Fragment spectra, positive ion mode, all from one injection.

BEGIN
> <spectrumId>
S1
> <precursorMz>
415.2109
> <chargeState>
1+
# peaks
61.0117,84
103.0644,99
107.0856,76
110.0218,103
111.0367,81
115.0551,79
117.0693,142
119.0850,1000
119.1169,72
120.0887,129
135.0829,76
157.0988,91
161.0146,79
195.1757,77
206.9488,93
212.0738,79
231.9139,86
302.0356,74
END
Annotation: Ion formula C24H31O6+; adduct and structure open. Elutes at 5.2 min.
Peak assignments: 107.0856 C8H11+; 115.0551 C9H7+; 117.0693 C9H9+; 119.0850 C9H11+; 157.0988 C12H13+; 195.1757 C13H23O+

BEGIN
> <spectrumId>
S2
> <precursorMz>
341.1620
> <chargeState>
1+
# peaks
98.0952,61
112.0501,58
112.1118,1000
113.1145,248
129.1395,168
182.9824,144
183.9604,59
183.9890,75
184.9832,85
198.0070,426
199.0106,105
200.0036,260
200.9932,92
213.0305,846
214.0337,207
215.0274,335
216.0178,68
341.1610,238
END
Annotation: C17H25ClN2O3, seen as [M+H]+; assigned to Eticlopride, CCc1cc(Cl)c(OC)c(C(=O)NCC2CCCN2CC)c1O. Likely class: Phenols. Elutes at 4.1 min.
Possible structures for C17H25ClN2O3 [M+H]+ (probability): Eticlopride, CCc1cc(Cl)c(OC)c(C(=O)NCC2CCCN2CC)c1O: 98%; something else: 2%
Peak assignments: 98.0952 C6H12N+ from *C1CCCN1CC; 112.1118 C7H14N+ from *CC1CCCN1CC; 129.1395 C7H17N2+ from *NCC1CCCN1CC; 182.9824 C8H4ClO3+ (C9H22N2 lost); 213.0305 C10H10ClO3+ from *C(=O)c1c(O)c(CC)cc(Cl)c1OC; 341.1610 C17H26ClN2O3+ precursor

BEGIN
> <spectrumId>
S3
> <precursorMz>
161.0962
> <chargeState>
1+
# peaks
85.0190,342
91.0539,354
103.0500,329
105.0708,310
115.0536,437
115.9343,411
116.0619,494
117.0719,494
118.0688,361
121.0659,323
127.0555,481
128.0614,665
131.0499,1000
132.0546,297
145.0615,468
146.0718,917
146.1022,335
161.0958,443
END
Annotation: Ion formula C11H13O+; adduct and structure open. Elutes at 6.0 min.
Peak assignments: 91.0539 C7H7+ (C4H6O lost); 105.0708 C8H9+ (C3H4O lost); 115.0536 C9H7+ (C2H6O lost); 121.0659 C8H9O+ (C3H4 lost); 127.0555 C10H7+ (CH6O lost); 131.0499 C9H7O+ (C2H6 lost)

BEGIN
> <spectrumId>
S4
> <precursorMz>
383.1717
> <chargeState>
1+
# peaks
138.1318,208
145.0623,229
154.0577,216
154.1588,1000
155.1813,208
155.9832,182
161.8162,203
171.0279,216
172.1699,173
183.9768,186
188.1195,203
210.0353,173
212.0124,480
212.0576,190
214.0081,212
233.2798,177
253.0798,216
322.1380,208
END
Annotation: C19H27ClN2O4, seen as [M+H]+; assigned to CCCCN1CCC(COC(=O)c2cc(Cl)c(N)c3c2OCCO3)CC1. Elutes at 3.7 min.
Possible structures for C19H27ClN2O4 [M+H]+ (probability): CCCCN1CCC(COC(=O)c2cc(Cl)c(N)c3c2OCCO3)CC1: 100%; something else: 0%
Peak assignments: 154.1588 C10H20N+ from *CC1CCN(CCCC)CC1; 155.9832 C6H3ClNO2+; 172.1699 C10H22NO+ from *OCC1CCN(CCCC)CC1; 188.1195 C10H19ClN+ (C9H9NO4 lost); 212.0124 C9H7ClNO3+ from *C(=O)c1cc(Cl)c(N)c2c1OCCO2; 253.0798 C17H14Cl+ (C2H14N2O4 lost)

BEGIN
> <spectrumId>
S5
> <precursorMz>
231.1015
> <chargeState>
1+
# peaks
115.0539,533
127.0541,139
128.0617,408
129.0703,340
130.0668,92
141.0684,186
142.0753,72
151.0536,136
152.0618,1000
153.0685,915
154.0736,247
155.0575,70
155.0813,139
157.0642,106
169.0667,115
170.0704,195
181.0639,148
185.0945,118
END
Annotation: Likely formula C14H14O3 ([M+H]+, ion C14H15O3+). Elutes at 4.7 min.
Possible structures for C14H14O3 [M+H]+ (probability): Kawain, COC1=CC(=O)OC(C=Cc2ccccc2)C1: 11%; something else: 89%
Peak assignments: 115.0539 C9H7+ (C5H8O3 lost); 127.0541 C10H7+ (C4H8O3 lost); 129.0703 C10H9+ (C4H6O3 lost); 141.0684 C11H9+ (C3H6O3 lost); 151.0536 C12H7+ (C2H8O3 lost); 153.0685 C12H9+ (C2H6O3 lost); 157.0642 C11H9O+ (C3H6O2 lost); 181.0639 C13H9O+ (CH6O2 lost); 185.0945 C13H13O+ (CH2O2 lost)

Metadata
Instrument: maXis
Study design: A library of known pharmacologically active compounds was pooled by plate row and analysed by LC-MS/MS to build reference spectra for a spectral library. Each run holds a pool of compounds from one library stock plate, with no biological comparison.
Dose: 10 µM
Extract: methanol
Run type: standard
Data set: NIH Pharmacologically Active Library
Repository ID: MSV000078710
